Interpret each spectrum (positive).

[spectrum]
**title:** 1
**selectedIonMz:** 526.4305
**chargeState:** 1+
'89.060' '1.000'
'133.086' '0.799'
'327.201' '0.398' [C14H31O8+ (loss of C13H29N)]
'358.201' '0.339'
'178.086' '0.208' [C10H12NO2+]
'192.102' '0.191' [C11H14NO2+]
'177.112' '0.191'
'480.274' '0.167'
'151.112' '0.052' [C10H15O+]
'283.175' '0.042' [C12H27O7+]
'239.149' '0.039'
'330.206' '0.037'
'87.044' '0.037'
'346.201' '0.031'
'150.055' '0.030'
'180.102' '0.030'
'244.097' '0.029'
'123.117' '0.029'
Annotation: The ion is C27H60NO8+. Class: Organooxygen compounds. Confidence 0.99. RT = 6.0 min

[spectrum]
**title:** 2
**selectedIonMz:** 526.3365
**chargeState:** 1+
'137.060' '1.000' [C8H9O2+]
'83.086' '0.346' [C6H11+]
'323.185' '0.316' [C18H27O5+]
'127.075' '0.185' [C7H11O2+]
'81.070' '0.149' [C6H9+]
'155.070' '0.139' [C8H11O3+]
'109.065' '0.135' [C7H9O+]
'87.044' '0.131' [C4H7O2+]
'237.148' '0.061' [C14H21O3+]
'169.122' '0.046' [C10H17O2+]
'79.054' '0.025'
'447.346' '0.015'
'341.195' '0.010'
'173.081' '0.010'
Annotation: Ion C28H48NO8+, likely [M+NH4]+ of C28H44O8; structure open. Confidence 0.98. RT = 6.6 min

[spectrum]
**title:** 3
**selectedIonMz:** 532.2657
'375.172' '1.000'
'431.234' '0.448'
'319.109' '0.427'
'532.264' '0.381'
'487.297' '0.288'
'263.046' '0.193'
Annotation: Unassigned. RT = 6.1 min

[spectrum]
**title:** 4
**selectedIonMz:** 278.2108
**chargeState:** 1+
'278.211' '1.000' [C17H28NO2+ precursor]
'166.086' '0.671' [C9H12NO2+ (loss of C8H16)]
'151.063' '0.214' [C8H9NO2+•]
'107.073' '0.008'
'150.055' '0.008'
Annotation: [M+H]+ of C17H27NO2: 2-Ethylhexyl 4-(dimethylamino)benzoate, CCCCC(CC)COC(=O)c1ccc(N(C)C)cc1. Class: Benzene and substituted derivatives. Confidence 0.93. RT = 6.3 min.
Candidates for C17H27NO2 [M+H]+, with the chance of each: 2-Ethylhexyl 4-(dimethylamino)benzoate, CCCCC(CC)COC(=O)c1ccc(N(C)C)cc1 (0.93) | something else (0.07)

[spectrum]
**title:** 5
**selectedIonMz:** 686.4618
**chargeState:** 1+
'279.122' '1.000' [C15H19O5+]
'445.185' '0.703' [C24H29O8+]
'335.184' '0.176'
'107.049' '0.147' [C7H7O+]
'219.175' '0.124' [C15H23O+]
'149.060' '0.102' [C9H9O2+]
'173.081' '0.042' [C8H13O4+]
'501.249' '0.033'
'163.112' '0.032'
'83.049' '0.032'
'618.348' '0.019'
'104.083' '0.015'
Annotation: Ion C40H64NO8+, likely [M+NH4]+ of C40H60O8; structure open. Class: Benzene and substituted derivatives. Confidence 0.96. RT = 7.0 min.
Candidates for C40H60O8 [M+NH4]+, with the chance of each: CC(C)(C)c1cc(CCC(=O)OCC2(COC(=O)CCc3cc(C(C)(C)C)c(O)c(C(C)(C)C)c3)COCOC2)cc(C(C)(C)C)c1O (in silico) (0.19) | CC(COC=O)(COC(=O)CCc1cc(C(C)(C)C)c(O)c(C(C)(C)C)c1)COC(=O)CCc1cc(C(C)(C)C)c(O)c(C(C)(C)C)c1 (0.05) | something else (0.76)

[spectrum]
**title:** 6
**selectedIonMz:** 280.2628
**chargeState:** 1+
'280.263' '1.000' [C18H34NO+ precursor]
'263.237' '0.742' [C18H31O+ (loss of NH3)]
'95.085' '0.715' [C7H11+ (loss of C11H23NO)]
'81.070' '0.694' [C6H9+ (loss of C12H25NO)]
'245.226' '0.597' [C18H29+ (loss of H2O + NH3)]
'109.101' '0.571' [C8H13+ (loss of C10H21NO)]
'83.086' '0.394' [C6H11+ (loss of C12H23NO)]
'123.117' '0.352' [C9H15+ (loss of C9H19NO)]
'97.101' '0.281' [C7H13+ (loss of C11H21NO)]
'133.101' '0.239' [C10H13+ (loss of C8H21NO)]
'121.101' '0.234' [C9H13+ (loss of C9H21NO)]
'149.023' '0.218'
'150.027' '0.201'
'135.117' '0.193' [C10H15+ (loss of C8H19NO)]
'119.086' '0.191' [C9H11+ (loss of C9H23NO)]
'107.085' '0.188' [C8H11+ (loss of C10H23NO)]
'149.132' '0.180' [C11H17+ (loss of C7H17NO)]
'93.070' '0.177' [C7H9+ (loss of C11H25NO)]
Annotation: The ion is C18H34NO+. Confidence 0.99. RT = 5.9 min

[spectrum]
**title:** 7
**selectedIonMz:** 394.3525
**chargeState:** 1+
'89.060' '1.000'
'195.123' '0.664' [C8H19O5+ (loss of C13H29N)]
'133.086' '0.531'
'377.327' '0.311' [C21H45O5+ (loss of NH3)]
'85.101' '0.138' [C6H13+]
'107.070' '0.101' [C4H11O3+]
'151.096' '0.085' [C6H15O4+]
'177.112' '0.071'
'109.101' '0.064' [C8H13+]
'95.085' '0.062' [C7H11+]
'97.101' '0.055' [C7H13+]
'349.256' '0.034'
'81.070' '0.031'
'359.293' '0.031'
'271.262' '0.029'
'121.101' '0.028'
'83.086' '0.028'
'147.117' '0.022'
Annotation: Ion C21H48NO5+, likely [M+NH4]+ of C21H44O5; structure open. Class: Organooxygen compounds. Confidence 0.94. RT = 6.2 min.
Candidates for C21H44O5 [M+NH4]+, with the chance of each: 2-[2-[2-(2-tridecoxyethoxy)ethoxy]ethoxy]ethanol, CCCCCCCCCCCCCOCCOCCOCCOCCO (0.13) | 2-[2-[2-(2-tridecan-7-yloxyethoxy)ethoxy]ethoxy]ethanol, CCCCCCC(CCCCCC)OCCOCCOCCOCCO (0.06) | CCCCCCCCCCCC(C)OCCOCCOCCOCCO (in silico) (0.04) | something else (0.77)

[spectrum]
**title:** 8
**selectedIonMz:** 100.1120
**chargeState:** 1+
'100.112' '1.000' [C6H14N+ precursor]
'83.086' '0.142' [C6H11+ (loss of NH3)]
'82.065' '0.062'
'85.089' '0.020'
'83.061' '0.014'
'82.028' '0.011'
'83.050' '0.011'
Annotation: The ion is C6H14N+. Confidence 1.00. RT = 7.0 min

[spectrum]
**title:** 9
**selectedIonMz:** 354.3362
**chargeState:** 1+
'97.101' '1.000' [C7H13+]
'95.085' '0.777' [C7H11+]
'83.086' '0.747' [C6H11+]
'81.070' '0.653' [C6H9+]
'111.117' '0.505' [C8H15+]
'354.337' '0.452' [C22H44NO2+ precursor]
'319.299' '0.424' [C22H39O+ (loss of H2O + NH3)]
'109.101' '0.391' [C8H13+]
'301.288' '0.269' [C22H37+ (loss of 2 H2O + NH3)]
'85.101' '0.251' [C6H13+]
'155.143' '0.226' [C10H19O+ (loss of C12H25NO)]
'125.132' '0.215' [C9H17+]
'123.117' '0.213' [C9H15+]
'337.309' '0.210' [C22H41O2+ (loss of NH3)]
'121.101' '0.200' [C9H13+]
'135.117' '0.189' [C10H15+]
'137.132' '0.182' [C10H17+]
'147.117' '0.179' [C11H15+]
Annotation: The ion is C22H44NO2+. Confidence 0.96. RT = 6.4 min

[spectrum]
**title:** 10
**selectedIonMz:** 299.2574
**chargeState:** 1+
'81.070' '1.000' [C6H9+]
'141.127' '0.930' [C9H17O+ (loss of C9H18O2)]
'97.101' '0.759' [C7H13+]
'83.086' '0.666' [C6H11+]
'95.085' '0.650' [C7H11+]
'123.117' '0.552' [C9H15+ (loss of C9H20O3)]
'109.101' '0.495' [C8H13+ (loss of C10H22O3)]
'245.226' '0.458' [C18H29+ (loss of 3 H2O)]
'111.117' '0.368' [C8H15+ (loss of C10H20O3)]
'263.237' '0.343' [C18H31O+ (loss of 2 H2O)]
'107.085' '0.341' [C8H11+ (loss of C10H24O3)]
'299.257' '0.307' [C18H35O3+ precursor]
'133.101' '0.290' [C10H13+ (loss of C8H22O3)]
'253.252' '0.251' [C17H33O+ (loss of CH2O2)]
'147.117' '0.193' [C11H15+ (loss of C7H20O3)]
'121.101' '0.185' [C9H13+ (loss of C9H22O3)]
'161.132' '0.174' [C12H17+ (loss of C6H18O3)]
'119.085' '0.162' [C9H11+ (loss of C9H24O3)]
Annotation: The ion is C18H35O3+. Confidence 1.00. RT = 5.8 min

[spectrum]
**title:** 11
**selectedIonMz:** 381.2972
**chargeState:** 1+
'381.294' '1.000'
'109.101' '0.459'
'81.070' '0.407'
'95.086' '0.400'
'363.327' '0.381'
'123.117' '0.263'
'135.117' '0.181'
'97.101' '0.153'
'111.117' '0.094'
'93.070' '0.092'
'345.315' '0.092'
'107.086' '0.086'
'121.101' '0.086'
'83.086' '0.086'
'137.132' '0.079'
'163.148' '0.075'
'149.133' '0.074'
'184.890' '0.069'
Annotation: Not annotated. RT = 6.9 min

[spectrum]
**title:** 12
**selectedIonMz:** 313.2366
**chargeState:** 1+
'127.039' '1.000' [C6H7O3+ (loss of C12H26O)]
'99.044' '0.461' [C5H7O2+]
'183.101' '0.190' [C10H15O3+ (loss of C8H18O)]
'145.049' '0.124' [C6H9O4+ (loss of C12H24)]
'95.086' '0.067' [C7H11+]
'81.070' '0.054' [C6H9+]
'109.101' '0.051' [C8H13+]
'97.101' '0.044' [C7H13+]
'201.112' '0.040'
'83.086' '0.040'
'123.117' '0.028'
'111.117' '0.025'
'81.034' '0.020'
'137.132' '0.011'
'77.006' '0.011'
'184.889' '0.010'
Annotation: Ion C18H33O4+, likely [M+H]+ of C18H32O4; structure open. Class: Fatty Acyls. Confidence 0.93. RT = 6.6 min

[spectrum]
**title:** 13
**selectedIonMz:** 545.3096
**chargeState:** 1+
'267.123' '1.000' [C14H19O5+]
'323.185' '0.741' [C18H27O5+]
'163.112' '0.674' [C11H15O+]
'415.175' '0.436' [C23H27O7+ (loss of C8H18O)]
'545.309' '0.320' [C31H45O8+ precursor]
'107.049' '0.306' [C7H7O+]
'149.059' '0.278' [C9H9O2+]
'471.237' '0.184' [C27H35O7+ (loss of C4H10O)]
'83.049' '0.121' [C5H7O+]
'527.298' '0.089' [C31H43O7+ (loss of H2O)]
'173.074' '0.066'
'81.070' '0.062' [C6H9+]
'403.246' '0.059'
'105.070' '0.051' [C8H9+]
'259.140' '0.048'
'79.994' '0.046'
Annotation: The ion is C31H45O8+. Class: Benzene and substituted derivatives. Confidence 1.00. RT = 6.5 min

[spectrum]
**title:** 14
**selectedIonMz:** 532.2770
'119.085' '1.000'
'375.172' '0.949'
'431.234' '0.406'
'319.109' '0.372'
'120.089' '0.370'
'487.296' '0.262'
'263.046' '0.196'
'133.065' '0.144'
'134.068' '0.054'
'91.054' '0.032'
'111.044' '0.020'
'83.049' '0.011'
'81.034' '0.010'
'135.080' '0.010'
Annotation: Unassigned. RT = 6.5 min

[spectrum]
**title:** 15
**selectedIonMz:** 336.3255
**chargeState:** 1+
'95.085' '1.000' [C7H11+]
'319.299' '0.921' [C22H39O+ (loss of NH3)]
'81.070' '0.896' [C6H9+]
'109.101' '0.687' [C8H13+]
'83.086' '0.565' [C6H11+]
'97.101' '0.490' [C7H13+]
'301.288' '0.478' [C22H37+ (loss of H2O + NH3)]
'336.326' '0.378' [C22H42NO+ precursor]
'123.117' '0.361' [C9H15+]
'121.101' '0.333' [C9H13+]
'133.101' '0.289' [C10H13+]
'135.117' '0.270' [C10H15+]
'107.085' '0.240' [C8H11+]
'93.070' '0.228' [C7H9+]
'147.117' '0.222' [C11H15+ (loss of C11H27NO)]
'111.117' '0.198' [C8H15+]
'149.133' '0.190' [C11H17+ (loss of C11H25NO)]
'161.132' '0.190' [C12H17+ (loss of C10H25NO)]
Annotation: Ion C22H42NO+, likely [M+H]+ of C22H41NO; structure open. Confidence 0.95. RT = 5.9 min

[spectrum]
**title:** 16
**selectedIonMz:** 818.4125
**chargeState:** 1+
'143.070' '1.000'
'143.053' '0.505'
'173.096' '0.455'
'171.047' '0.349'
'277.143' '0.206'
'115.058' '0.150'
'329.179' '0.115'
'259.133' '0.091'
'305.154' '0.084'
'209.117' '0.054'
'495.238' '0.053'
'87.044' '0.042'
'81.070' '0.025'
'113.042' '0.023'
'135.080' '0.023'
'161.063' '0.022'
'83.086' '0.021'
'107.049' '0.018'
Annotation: Unassigned. RT = 6.3 min

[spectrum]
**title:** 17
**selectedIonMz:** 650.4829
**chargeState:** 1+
'307.262' '1.000' [C20H35O2+]
'89.060' '0.168'
'95.085' '0.133' [C7H11+]
'81.070' '0.131' [C6H9+]
'133.086' '0.104'
'109.101' '0.062' [C8H13+]
'123.117' '0.029'
'83.086' '0.027'
'93.070' '0.026'
'177.112' '0.022'
'121.101' '0.022'
'107.085' '0.020'
'135.117' '0.019'
'79.054' '0.018'
'97.101' '0.015'
'289.251' '0.014'
'137.132' '0.013'
'351.289' '0.012'
Annotation: Ion C34H68NO10+, likely [M+NH4]+ of C34H64O10; structure open. Class: Fatty Acyls. Confidence 0.94. RT = 6.4 min.
Candidates for C34H64O10 [M+NH4]+, with the chance of each: CCCCCC=CCC=CCCCCCCCC(=O)OCCOCCOCCOCCOCCOCCOCCOCCO (in silico) (0.19) | something else (0.81)

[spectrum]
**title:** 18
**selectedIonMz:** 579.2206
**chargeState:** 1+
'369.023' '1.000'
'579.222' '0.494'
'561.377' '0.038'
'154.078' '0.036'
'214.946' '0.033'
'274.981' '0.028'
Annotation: Unassigned. RT = 6.1 min

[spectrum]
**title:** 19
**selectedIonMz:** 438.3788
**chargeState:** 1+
'89.060' '1.000'
'133.086' '0.611'
'239.149' '0.307' [C10H23O6+ (loss of C13H29N)]
'421.352' '0.289' [C23H49O6+ (loss of NH3)]
'85.101' '0.155' [C6H13+]
'177.128' '0.129' [C12H17O+]
'177.112' '0.120'
'123.117' '0.068' [C9H15+]
'235.132' '0.064'
'83.086' '0.063' [C6H11+]
'151.111' '0.057' [C10H15O+]
'81.070' '0.045' [C6H9+]
'109.101' '0.043' [C8H13+]
'271.262' '0.041'
'167.107' '0.039'
'151.097' '0.039'
'195.122' '0.034'
'205.122' '0.034'
Annotation: Ion C23H52NO6+, likely [M+NH4]+ of C23H48O6; structure open. Class: Organooxygen compounds. Confidence 0.96. RT = 6.1 min.
Candidates for C23H48O6 [M+NH4]+, with the chance of each: 2-[2-[2-[2-(2-tridecoxyethoxy)ethoxy]ethoxy]ethoxy]ethanol, CCCCCCCCCCCCCOCCOCCOCCOCCOCCO (0.30) | something else (0.70)

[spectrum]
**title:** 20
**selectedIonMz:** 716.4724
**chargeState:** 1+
'309.133' '1.000' [C16H21O6+]
'365.196' '0.560' [C20H29O6+]
'457.185' '0.376'
'475.197' '0.263' [C25H31O9+]
'163.112' '0.246' [C11H15O+]
'107.049' '0.219' [C7H7O+]
'415.175' '0.216' [C23H27O7+]
'219.174' '0.174' [C15H23O+]
'513.247' '0.174'
'83.049' '0.140' [C5H7O+]
'569.311' '0.120'
'149.060' '0.117' [C9H9O2+]
'471.239' '0.086' [C27H35O7+]
'527.305' '0.071'
'531.261' '0.049' [C29H39O9+ (loss of C12H27N)]
'203.091' '0.046' [C9H15O5+]
'205.122' '0.043' [C13H17O2+]
'421.259' '0.022'
Annotation: Ion C41H66NO9+, likely [M+NH4]+ of C41H62O9; structure open. Confidence 0.91. RT = 6.7 min.
Candidates for C41H62O9 [M+NH4]+, with the chance of each: CC(=O)OCC(CO)(COC(=O)CCc1cc(C(C)(C)C)c(O)c(C(C)(C)C)c1)COC(=O)CCc1cc(C(C)(C)C)c(O)c(C(C)(C)C)c1 (in silico) (0.18) | something else (0.82)

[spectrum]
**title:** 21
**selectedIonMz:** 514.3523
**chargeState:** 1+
'205.122' '1.000' [C13H17O2+]
'149.060' '0.779' [C9H9O2+]
'219.174' '0.469' [C15H23O+]
'107.049' '0.429' [C7H7O+]
'163.112' '0.136' [C11H15O+]
'329.138' '0.112' [C19H21O5+ (loss of C12H27N)]
'89.060' '0.054'
'261.185' '0.047' [C17H25O2+]
'385.201' '0.039'
'297.112' '0.038'
'353.176' '0.030'
'133.086' '0.028'
'447.348' '0.025'
'181.085' '0.025'
'347.147' '0.022'
'441.264' '0.021'
'121.065' '0.013'
'87.044' '0.013'
Annotation: The ion is C31H48NO5+. Confidence 0.95. RT = 6.7 min

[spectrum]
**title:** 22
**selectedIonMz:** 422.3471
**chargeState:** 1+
'313.273' '1.000' [C19H37O3+ (loss of C3H11NO3)]
'387.311' '0.797' [C22H43O5+ (loss of H2O + NH3)]
'75.044' '0.278' [C3H7O2+]
'95.086' '0.245' [C7H11+]
'131.070' '0.234' [C6H11O3+]
'239.237' '0.223'
'83.086' '0.187' [C6H11+]
'81.070' '0.152' [C6H9+]
'85.101' '0.131' [C6H13+]
'109.101' '0.121' [C8H13+]
'123.117' '0.083' [C9H15+]
'97.101' '0.080' [C7H13+]
'137.132' '0.047' [C10H17+]
'219.138' '0.044' [C14H19O2+]
'129.091' '0.039'
'149.081' '0.037'
'257.248' '0.035'
'87.044' '0.034'
Annotation: Ion C22H48NO6+, likely [M+NH4]+ of C22H44O6; structure open. Class: Glycerolipids. Confidence 1.00. RT = 6.0 min.
Candidates for C22H44O6 [M+NH4]+, with the chance of each: [3-(2,3-dihydroxypropoxy)-2-hydroxypropyl] hexadecanoate, CCCCCCCCCCCCCCCC(=O)OCC(O)COCC(O)CO (0.44) | CC(C)CCCCCCCCCCCCC(=O)OCC(O)COCC(O)CO (0.05) | [2-(2,3-dihydroxypropoxy)-3-hydroxypropyl] hexadecanoate, CCCCCCCCCCCCCCCC(=O)OCC(CO)OCC(O)CO (0.04) | CCCCCCCCCCCCCCCC(=O)OC(CO)COCC(O)CO (in silico) (0.03) | something else (0.44)

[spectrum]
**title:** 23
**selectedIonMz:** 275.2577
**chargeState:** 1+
'89.060' '1.000'
'107.070' '0.709' [C4H11O3+ (loss of C12H24)]
'85.101' '0.298' [C6H13+ (loss of C10H22O3)]
'257.227' '0.022'
'97.101' '0.018'
'99.117' '0.015'
'83.086' '0.014'
'121.101' '0.013'
'147.116' '0.010'
Annotation: The ion is C16H35O3+. Class: Organooxygen compounds. Confidence 1.00. RT = 5.8 min

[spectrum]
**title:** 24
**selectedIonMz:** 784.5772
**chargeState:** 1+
'309.278' '1.000' [C20H37O2+]
'89.060' '0.165' [C4H9O2+]
'133.086' '0.111' [C6H13O3+]
'177.112' '0.027'
'95.085' '0.024'
'83.086' '0.024'
'81.070' '0.023'
'353.305' '0.022'
'97.101' '0.017'
'87.044' '0.016'
'109.101' '0.014'
'121.101' '0.012'
'335.294' '0.011'
Annotation: Ion C40H82NO13+, likely [M+NH4]+ of C40H78O13; structure open. Confidence 0.98. RT = 6.7 min.
Candidates for C40H78O13 [M+NH4]+, with the chance of each: CCCCCCCCC=CCCCCCCCC(=O)OCCOCCOCCOCCOCCOCCOCCOCCOCCOCCOCCO (in silico) (0.20) | something else (0.80)

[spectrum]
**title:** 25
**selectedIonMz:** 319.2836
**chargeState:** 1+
'89.060' '1.000'
'151.096' '0.302' [C6H15O4+ (loss of C12H24)]
'133.086' '0.189'
'85.101' '0.186' [C6H13+]
'107.070' '0.062' [C4H11O3+]
'95.086' '0.035'
'81.070' '0.030'
'109.101' '0.027'
'97.101' '0.026' [C7H13+]
'83.086' '0.023'
'99.117' '0.017' [C7H15+]
'111.117' '0.015' [C8H15+]
'301.252' '0.013'
'123.116' '0.013'
'121.101' '0.012'
'107.085' '0.011'
'135.117' '0.010'
Annotation: Tentative: Triethylene Glycol Monododecyl Ether (C18H38O4, [M+H]+), CCCCCCCCCCCCOCCOCCOCCO, or a close isomer. The spectrum does not place double bonds or branches. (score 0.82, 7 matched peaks). RT = 5.8 min

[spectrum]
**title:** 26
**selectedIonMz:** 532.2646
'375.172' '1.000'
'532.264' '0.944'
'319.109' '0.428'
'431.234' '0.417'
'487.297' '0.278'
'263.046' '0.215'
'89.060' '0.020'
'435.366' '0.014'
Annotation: Not annotated. RT = 6.1 min

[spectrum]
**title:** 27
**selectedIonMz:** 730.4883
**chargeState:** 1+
'323.149' '1.000' [C17H23O6+]
'379.211' '0.691' [C21H31O6+]
'471.194' '0.392'
'163.112' '0.319' [C11H15O+]
'415.175' '0.283' [C23H27O7+]
'489.213' '0.232' [C26H33O9+]
'583.326' '0.207'
'219.174' '0.203' [C15H23O+]
'107.049' '0.173' [C7H7O+]
'527.266' '0.167'
'83.049' '0.144' [C5H7O+]
'149.060' '0.143' [C9H9O2+]
'545.275' '0.081' [C30H41O9+ (loss of C12H27N)]
'217.107' '0.064' [C10H17O5+]
'435.273' '0.043' [C25H39O6+]
'205.122' '0.024'
'249.112' '0.021'
'259.169' '0.017'
Annotation: Ion C42H68NO9+, likely [M+NH4]+ of C42H64O9; structure open. Class: Benzene and substituted derivatives. Confidence 0.91. RT = 6.9 min.
Candidates for C42H64O9 [M+NH4]+, with the chance of each: CCC(=O)OCC(CO)(COC(=O)CCc1cc(C(C)(C)C)c(O)c(C(C)(C)C)c1)COC(=O)CCc1cc(C(C)(C)C)c(O)c(C(C)(C)C)c1 (in silico) (0.12) | CC(C)(C)c1cc(CCC(=O)OCC(CO)(COCC2CO2)COC(=O)CCc2cc(C(C)(C)C)c(O)c(C(C)(C)C)c2)cc(C(C)(C)C)c1O (in silico) (0.08) | something else (0.80)

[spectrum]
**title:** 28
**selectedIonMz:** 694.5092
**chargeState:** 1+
'307.262' '1.000' [C20H35O2+]
'89.060' '0.168' [C4H9O2+]
'95.085' '0.127' [C7H11+]
'133.086' '0.122' [C6H13O3+]
'81.070' '0.116' [C6H9+]
'109.101' '0.059' [C8H13+]
'177.112' '0.029'
'123.117' '0.029'
'83.086' '0.028'
'289.253' '0.020'
'93.070' '0.020'
'107.085' '0.020'
'135.117' '0.018'
'121.101' '0.017'
'351.293' '0.015'
'79.054' '0.014'
'87.044' '0.014'
'137.132' '0.014'
Annotation: Ion C36H72NO11+, likely [M+NH4]+ of C36H68O11; structure open. Class: Fatty Acyls. Confidence 0.93. RT = 6.3 min.
Candidates for C36H68O11 [M+NH4]+, with the chance of each: CCCCCC=CCC=CCCCCCCCC(=O)OCCOCCOCCOCCOCCOCCOCCOCCOCCO (in silico) (0.22) | something else (0.78)

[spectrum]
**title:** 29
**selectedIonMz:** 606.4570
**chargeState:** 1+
'307.262' '1.000' [C20H35O2+]
'81.070' '0.121' [C6H9+]
'95.085' '0.112' [C7H11+]
'89.060' '0.097'
'133.086' '0.063'
'109.101' '0.061' [C8H13+]
'123.117' '0.030'
'107.085' '0.020'
'83.086' '0.020'
'121.101' '0.020'
'93.070' '0.019'
'135.117' '0.017'
'177.112' '0.015'
'97.101' '0.015'
'289.252' '0.015'
Annotation: Ion C32H64NO9+, likely [M+NH4]+ of C32H60O9; structure open. Class: Fatty Acyls. Confidence 0.90. RT = 6.4 min.
Candidates for C32H60O9 [M+NH4]+, with the chance of each: CCCCCC=CCC=CCCCCCCCC(=O)OCCOCCOCCOCCOCCOCCOCCO (in silico) (0.18) | something else (0.82)

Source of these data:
Organism or sample type: Homo sapiens
Instrument: Q Exactive
Method: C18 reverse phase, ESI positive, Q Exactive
Material: tooth powder
Extract: methanol-water (1:1)
Clinical group: no disease reported
Study: phase2 1000 teeth
